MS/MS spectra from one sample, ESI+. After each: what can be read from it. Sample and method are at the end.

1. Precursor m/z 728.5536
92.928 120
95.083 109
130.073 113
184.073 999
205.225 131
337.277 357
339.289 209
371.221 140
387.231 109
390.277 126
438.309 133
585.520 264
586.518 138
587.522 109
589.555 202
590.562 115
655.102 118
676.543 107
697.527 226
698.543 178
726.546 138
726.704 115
Level 4: C41H79NO7P+. Observed at 2.2 min.
Peak assignments: 337.277: C24H35N+• | 339.289: C21H39O3+ | 585.520: C39H69O3+ | 586.518: C38H68NO3+ | 589.555: C39H73O3+

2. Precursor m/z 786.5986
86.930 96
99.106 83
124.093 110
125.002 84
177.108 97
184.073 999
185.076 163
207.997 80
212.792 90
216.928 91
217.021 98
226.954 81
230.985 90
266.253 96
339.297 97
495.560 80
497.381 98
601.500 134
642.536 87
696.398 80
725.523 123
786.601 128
[M+H]+ of PC 36:2, C44H84NO8P (rule-based lipid annotation). Observed at 4.0 min.

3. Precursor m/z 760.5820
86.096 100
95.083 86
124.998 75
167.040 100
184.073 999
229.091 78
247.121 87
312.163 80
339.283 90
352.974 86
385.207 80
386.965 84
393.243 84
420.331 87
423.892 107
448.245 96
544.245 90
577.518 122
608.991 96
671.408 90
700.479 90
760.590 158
[M+H]+ of PC 34:1, C42H82NO8P (rule-based lipid annotation). Observed at 1.4 min.
Peak assignments: 86.096: C5H12N+ | 393.243: C26H33O3+ | 448.245: C21H39NO7P+ | 577.518: C37H69O4+ | 760.590: C42H83NO8P+ (precursor)

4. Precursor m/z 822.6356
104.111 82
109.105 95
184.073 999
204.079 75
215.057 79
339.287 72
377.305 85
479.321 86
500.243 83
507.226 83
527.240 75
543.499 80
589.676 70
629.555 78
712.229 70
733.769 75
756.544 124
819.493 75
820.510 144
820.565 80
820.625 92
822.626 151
[M+H]+ of PC O-40:5, C48H88NO7P (rule-based lipid annotation). Sum composition; the individual chains are not resolved. Observed at 1.6 min.
Peak assignments: 204.079: C8H15NO3P+ | 377.305: C24H41O3+

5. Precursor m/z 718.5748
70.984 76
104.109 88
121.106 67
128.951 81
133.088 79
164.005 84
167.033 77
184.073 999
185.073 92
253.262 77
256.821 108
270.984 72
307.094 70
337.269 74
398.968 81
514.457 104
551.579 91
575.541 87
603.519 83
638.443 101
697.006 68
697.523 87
[M+H]+ of PC O-32:1, C40H80NO7P (rule-based lipid annotation). Observed at 2.0 min.
Peak assignments: 167.033: C8H7O4+ | 551.579: C37H75O2+ | 575.541: C38H71O3+

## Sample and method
Instrument: maXis
Sample metadata: method: C18 reversed-phase, positive ESI, maXis qTOF; run type: blank
Study: Cross Sectional CF Sputum Samples
MassIVE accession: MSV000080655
